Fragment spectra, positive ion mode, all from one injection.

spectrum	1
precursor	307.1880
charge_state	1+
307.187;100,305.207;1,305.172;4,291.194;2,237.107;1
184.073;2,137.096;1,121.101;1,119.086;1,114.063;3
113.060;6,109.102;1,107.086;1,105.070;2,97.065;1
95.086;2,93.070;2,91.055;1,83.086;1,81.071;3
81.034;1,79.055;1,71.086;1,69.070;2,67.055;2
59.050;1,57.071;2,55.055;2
C16H28NaO4+; most likely C16H28O4 as [M+Na]+. No structure assigned. tR 161 s.
Peak assignments: 55.055 C4H7+ | 57.071 C4H9+ | 59.050 C3H7O+ | 67.055 C5H7+ | 69.070 C5H9+ | 71.086 C5H11+ | 79.055 C6H7+ | 81.034 C5H5O+ | 81.071 C6H9+ | 83.086 C6H11+ | 91.055 C7H7+ | 93.070 C7H9+ | 95.086 C7H11+ | 97.065 C6H9O+ | 105.070 C8H9+ | 107.086 C8H11+ | 109.102 C8H13+ | 113.060 C6H9O2+ | 119.086 C9H11+ | 121.101 C9H13+ | 137.096 C9H13O+ | 307.187 C16H28NaO4+ precursor

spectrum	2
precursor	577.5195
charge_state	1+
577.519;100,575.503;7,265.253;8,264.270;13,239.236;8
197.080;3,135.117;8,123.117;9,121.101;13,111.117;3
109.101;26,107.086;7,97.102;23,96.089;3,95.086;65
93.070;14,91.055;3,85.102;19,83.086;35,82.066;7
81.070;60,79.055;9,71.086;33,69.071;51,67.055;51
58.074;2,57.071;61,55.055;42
Tentative composition C37H69O4+. tR 290 s.
Peak assignments: 55.055 C4H7+ | 57.071 C4H9+ | 67.055 C5H7+ | 69.071 C5H9+ | 71.086 C5H11+ | 79.055 C6H7+ | 81.070 C6H9+ | 83.086 C6H11+ | 85.102 C6H13+ | 91.055 C7H7+ | 93.070 C7H9+ | 95.086 C7H11+ | 97.102 C7H13+ | 107.086 C8H11+ | 109.101 C8H13+ | 111.117 C8H15+ | 121.101 C9H13+ | 123.117 C9H15+ | 135.117 C10H15+ | 265.253 C18H33O+ | 577.519 C37H69O4+ precursor

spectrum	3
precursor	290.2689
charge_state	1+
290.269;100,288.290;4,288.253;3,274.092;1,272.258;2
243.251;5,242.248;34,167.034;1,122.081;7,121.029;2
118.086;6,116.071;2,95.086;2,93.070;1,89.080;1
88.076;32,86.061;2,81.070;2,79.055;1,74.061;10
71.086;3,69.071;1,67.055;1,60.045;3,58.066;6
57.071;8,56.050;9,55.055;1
The ion is C16H36NO3+. Class: Organonitrogen compounds. tR 158 s.
Peak assignments: 56.050 C3H6N+ | 57.071 C4H9+ | 58.066 C3H8N+ | 60.045 C2H6NO+ | 71.086 C5H11+ | 74.061 C3H8NO+ | 81.070 C6H9+ | 86.061 C4H8NO+ | 88.076 C4H10NO+ | 95.086 C7H11+ | 116.071 C5H10NO2+ | 118.086 C5H12NO2+ | 122.081 C4H12NO3+ | 242.248 C15H32NO+ (CH4O2 lost) | 290.269 C16H36NO3+ precursor

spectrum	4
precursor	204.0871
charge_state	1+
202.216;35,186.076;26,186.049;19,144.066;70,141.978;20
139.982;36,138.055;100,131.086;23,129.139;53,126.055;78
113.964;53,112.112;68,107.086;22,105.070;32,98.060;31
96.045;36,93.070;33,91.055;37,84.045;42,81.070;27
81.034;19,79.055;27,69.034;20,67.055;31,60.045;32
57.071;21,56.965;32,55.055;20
The ion is C8H14NO5+. tR 150 s.
Peak assignments: 55.055 C4H7+ | 57.071 C4H9+ | 60.045 C2H6NO+ | 67.055 C5H7+ | 69.034 C4H5O+ | 79.055 C6H7+ | 81.034 C5H5O+ | 81.070 C6H9+ | 84.045 C4H6NO+ | 91.055 C7H7+ | 93.070 C7H9+ | 96.045 C5H6NO+ | 98.060 C5H8NO+ | 126.055 C6H8NO2+ (C2H6O3 lost) | 138.055 C7H8NO2+ (CH6O3 lost) | 144.066 C6H10NO3+ (C2H4O2 lost) | 186.076 C8H12NO4+ (H2O lost)

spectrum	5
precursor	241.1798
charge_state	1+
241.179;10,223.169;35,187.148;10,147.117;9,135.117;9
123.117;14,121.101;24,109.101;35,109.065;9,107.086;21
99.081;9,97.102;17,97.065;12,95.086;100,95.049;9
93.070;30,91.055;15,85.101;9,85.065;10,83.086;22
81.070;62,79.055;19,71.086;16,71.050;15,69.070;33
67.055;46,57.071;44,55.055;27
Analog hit: 8-hydroxy-8-(3-octyloxiran-2-yl)octanoic acid | CCCCCCCCC1OC1C(O)CCCCCCC(=O)O | [M+H-H2O]+ | delta -56.0626 | -C4H8. Ion formula C14H25O3+. The scaffold is a hypothesis. tR 166 s.
Peak assignments: 55.055 C4H7+ | 57.071 C4H9+ | 67.055 C5H7+ | 69.070 C5H9+ | 71.086 C5H11+ | 79.055 C6H7+ | 81.070 C6H9+ | 83.086 C6H11+ | 85.065 C5H9O+ | 85.101 C6H13+ | 91.055 C7H7+ | 93.070 C7H9+ | 95.086 C7H11+ | 97.065 C6H9O+ | 97.102 C7H13+ | 99.081 C6H11O+ | 107.086 C8H11+ | 109.065 C7H9O+ | 109.101 C8H13+ | 121.101 C9H13+ | 123.117 C9H15+ | 135.117 C10H15+ | 147.117 C11H15+ (C3H10O3 lost) | 187.148 C14H19+ (3 H2O lost) | 223.169 C14H23O2+ (H2O lost) | 241.179 C14H25O3+ precursor

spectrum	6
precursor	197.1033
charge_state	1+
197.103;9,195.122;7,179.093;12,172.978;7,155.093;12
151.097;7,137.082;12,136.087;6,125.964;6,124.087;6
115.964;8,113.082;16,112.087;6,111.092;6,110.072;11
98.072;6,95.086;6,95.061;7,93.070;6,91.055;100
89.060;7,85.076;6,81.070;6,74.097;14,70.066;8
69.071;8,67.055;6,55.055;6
The ion is C8H13N4O2+. Another ion of the same compound would help confirm this. tR 218 s.
Peak assignments: 55.055 C4H7+ | 67.055 C5H7+ | 69.071 C5H9+ | 70.066 C4H8N+ | 81.070 C6H9+ | 85.076 C4H9N2+ | 95.061 C5H7N2+ | 98.072 C4H8N3+ (C4H5NO2 lost) | 110.072 C5H8N3+ (C3H5NO2 lost) | 111.092 C6H11N2+ (C2H2N2O2 lost) | 112.087 C5H10N3+ (C3H3NO2 lost) | 113.082 C4H9N4+ (C4H4O2 lost) | 124.087 C6H10N3+ (C2H3NO2 lost) | 136.087 C7H10N3+ (CH3NO2 lost) | 137.082 C6H9N4+ (C2H4O2 lost) | 151.097 C7H11N4+ (CH2O2 lost) | 155.093 C6H11N4O+ (C2H2O lost) | 179.093 C8H11N4O+ (H2O lost) | 197.103 C8H13N4O2+ precursor

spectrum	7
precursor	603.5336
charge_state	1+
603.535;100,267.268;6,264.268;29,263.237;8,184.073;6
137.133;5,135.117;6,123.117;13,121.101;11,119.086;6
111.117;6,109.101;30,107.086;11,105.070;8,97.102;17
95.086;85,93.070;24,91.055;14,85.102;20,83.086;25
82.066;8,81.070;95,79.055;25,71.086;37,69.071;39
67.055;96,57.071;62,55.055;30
The ion is C39H71O4+. Class: Glycerolipids. tR 233 s.
Peak assignments: 55.055 C4H7+ | 57.071 C4H9+ | 67.055 C5H7+ | 69.071 C5H9+ | 71.086 C5H11+ | 79.055 C6H7+ | 81.070 C6H9+ | 83.086 C6H11+ | 85.102 C6H13+ | 91.055 C7H7+ | 93.070 C7H9+ | 95.086 C7H11+ | 97.102 C7H13+ | 105.070 C8H9+ | 107.086 C8H11+ | 109.101 C8H13+ | 111.117 C8H15+ | 119.086 C9H11+ | 121.101 C9H13+ | 123.117 C9H15+ | 135.117 C10H15+ | 137.133 C10H17+ | 263.237 C18H31O+ | 267.268 C18H35O+ | 603.535 C39H71O4+ precursor

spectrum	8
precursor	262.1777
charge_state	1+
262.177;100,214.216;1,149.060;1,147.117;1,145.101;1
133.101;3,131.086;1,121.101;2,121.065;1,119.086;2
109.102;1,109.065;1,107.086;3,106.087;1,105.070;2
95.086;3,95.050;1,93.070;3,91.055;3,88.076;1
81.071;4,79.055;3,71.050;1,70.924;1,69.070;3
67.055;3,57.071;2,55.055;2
The ion is C14H25NNaO2+. Another ion of the same compound would help confirm this. tR 159 s.
Peak assignments: 55.055 C4H7+ | 57.071 C4H9+ | 67.055 C5H7+ | 69.070 C5H9+ | 71.050 C4H7O+ | 79.055 C6H7+ | 81.071 C6H9+ | 88.076 C4H10NO+ | 91.055 C7H7+ | 93.070 C7H9+ | 95.050 C6H7O+ | 95.086 C7H11+ | 105.070 C8H9+ | 106.087 C4H12NO2+ | 107.086 C8H11+ | 109.065 C7H9O+ | 109.102 C8H13+ | 119.086 C9H11+ | 121.065 C8H9O+ | 121.101 C9H13+ | 131.086 C10H11+ | 133.101 C10H13+ | 145.101 C11H13+ | 147.117 C11H15+ | 262.177 C14H25NNaO2+ precursor

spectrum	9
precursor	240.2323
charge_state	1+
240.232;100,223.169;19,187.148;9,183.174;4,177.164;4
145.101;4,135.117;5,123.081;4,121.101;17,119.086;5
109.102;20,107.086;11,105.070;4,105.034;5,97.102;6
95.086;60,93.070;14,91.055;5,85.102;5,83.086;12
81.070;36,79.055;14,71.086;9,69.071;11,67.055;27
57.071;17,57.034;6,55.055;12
The ion is C15H30NO+. tR 158 s.
Peak assignments: 55.055 C4H7+ | 57.034 C3H5O+ | 57.071 C4H9+ | 67.055 C5H7+ | 69.071 C5H9+ | 71.086 C5H11+ | 79.055 C6H7+ | 81.070 C6H9+ | 83.086 C6H11+ | 85.102 C6H13+ | 91.055 C7H7+ | 93.070 C7H9+ | 95.086 C7H11+ | 97.102 C7H13+ | 105.070 C8H9+ | 107.086 C8H11+ | 109.102 C8H13+ | 119.086 C9H11+ | 121.101 C9H13+ | 123.081 C8H11O+ | 177.164 C13H21+ (C2H9NO lost) | 183.174 C12H23O+ (C3H7N lost) | 240.232 C15H30NO+ precursor

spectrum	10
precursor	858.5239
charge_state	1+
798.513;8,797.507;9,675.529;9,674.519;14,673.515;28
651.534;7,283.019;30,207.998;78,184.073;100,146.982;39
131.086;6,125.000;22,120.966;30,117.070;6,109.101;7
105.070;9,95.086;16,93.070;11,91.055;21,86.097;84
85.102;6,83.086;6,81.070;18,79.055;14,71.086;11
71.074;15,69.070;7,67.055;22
The ion is C46H78NNaO10P+. Class: Glycerophospholipids. Another ion of the same compound would help confirm this. tR 336 s.
Peak assignments: 67.055 C5H7+ | 69.070 C5H9+ | 71.086 C5H11+ | 79.055 C6H7+ | 81.070 C6H9+ | 83.086 C6H11+ | 85.102 C6H13+ | 86.097 C5H12N+ | 91.055 C7H7+ | 93.070 C7H9+ | 95.086 C7H11+ | 105.070 C8H9+ | 109.101 C8H13+ | 117.070 C9H9+ | 131.086 C10H11+ | 146.982 C2H5NaO4P+ | 207.998 C3H8NNaO6P+

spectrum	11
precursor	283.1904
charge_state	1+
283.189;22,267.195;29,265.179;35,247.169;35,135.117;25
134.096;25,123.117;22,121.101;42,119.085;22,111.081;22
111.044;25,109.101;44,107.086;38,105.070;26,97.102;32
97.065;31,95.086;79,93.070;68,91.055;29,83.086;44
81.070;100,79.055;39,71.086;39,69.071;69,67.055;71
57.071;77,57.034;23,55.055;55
C16H27O4+ fits the precursor and fragments; [M+H]+ of C16H26O4. Structure not assigned. tR 160 s.
Peak assignments: 55.055 C4H7+ | 57.034 C3H5O+ | 57.071 C4H9+ | 67.055 C5H7+ | 69.071 C5H9+ | 71.086 C5H11+ | 79.055 C6H7+ | 81.070 C6H9+ | 83.086 C6H11+ | 91.055 C7H7+ | 93.070 C7H9+ | 95.086 C7H11+ | 97.065 C6H9O+ | 97.102 C7H13+ | 105.070 C8H9+ | 107.086 C8H11+ | 109.101 C8H13+ | 111.044 C6H7O2+ | 111.081 C7H11O+ | 119.085 C9H11+ | 121.101 C9H13+ | 123.117 C9H15+ | 135.117 C10H15+ | 247.169 C16H23O2+ (2 H2O lost) | 283.189 C16H27O4+ precursor

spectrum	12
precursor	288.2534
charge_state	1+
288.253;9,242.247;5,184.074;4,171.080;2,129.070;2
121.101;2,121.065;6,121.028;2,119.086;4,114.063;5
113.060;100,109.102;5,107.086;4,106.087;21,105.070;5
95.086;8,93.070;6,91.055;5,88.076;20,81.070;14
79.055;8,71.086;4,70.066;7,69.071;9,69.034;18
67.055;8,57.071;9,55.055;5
The ion is C16H34NO3+. tR 167 s.
Peak assignments: 55.055 C4H7+ | 57.071 C4H9+ | 67.055 C5H7+ | 69.034 C4H5O+ | 69.071 C5H9+ | 71.086 C5H11+ | 79.055 C6H7+ | 81.070 C6H9+ | 91.055 C7H7+ | 93.070 C7H9+ | 95.086 C7H11+ | 105.070 C8H9+ | 107.086 C8H11+ | 109.102 C8H13+ | 113.060 C6H9O2+ | 119.086 C9H11+ | 121.065 C8H9O+ | 288.253 C16H34NO3+ precursor

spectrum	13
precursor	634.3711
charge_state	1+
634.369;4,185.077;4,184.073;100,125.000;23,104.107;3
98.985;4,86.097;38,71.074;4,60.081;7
The ion is C31H57NO10P+. Class: Glycerophospholipids. tR 175 s.
Peak assignments: 60.081 C3H10N+ | 86.097 C5H12N+ | 125.000 C2H6O4P+ | 184.073 C5H15NO4P+ | 634.369 C31H57NO10P+ precursor

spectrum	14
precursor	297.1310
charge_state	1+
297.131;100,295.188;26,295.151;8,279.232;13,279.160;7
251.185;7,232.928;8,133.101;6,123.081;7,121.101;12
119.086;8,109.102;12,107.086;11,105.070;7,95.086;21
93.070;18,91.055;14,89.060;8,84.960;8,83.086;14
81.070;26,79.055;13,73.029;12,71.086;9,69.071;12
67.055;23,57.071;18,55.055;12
The ion is C13H22NaO6+. Another ion of the same compound would help confirm this. tR 153 s.
Peak assignments: 55.055 C4H7+ | 57.071 C4H9+ | 67.055 C5H7+ | 69.071 C5H9+ | 71.086 C5H11+ | 73.029 C3H5O2+ | 79.055 C6H7+ | 81.070 C6H9+ | 83.086 C6H11+ | 89.060 C4H9O2+ | 91.055 C7H7+ | 93.070 C7H9+ | 95.086 C7H11+ | 105.070 C8H9+ | 107.086 C8H11+ | 109.102 C8H13+ | 119.086 C9H11+ | 121.101 C9H13+ | 123.081 C8H11O+ | 133.101 C10H13+ | 297.131 C13H22NaO6+ precursor

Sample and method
MS platform: Q Exactive
Study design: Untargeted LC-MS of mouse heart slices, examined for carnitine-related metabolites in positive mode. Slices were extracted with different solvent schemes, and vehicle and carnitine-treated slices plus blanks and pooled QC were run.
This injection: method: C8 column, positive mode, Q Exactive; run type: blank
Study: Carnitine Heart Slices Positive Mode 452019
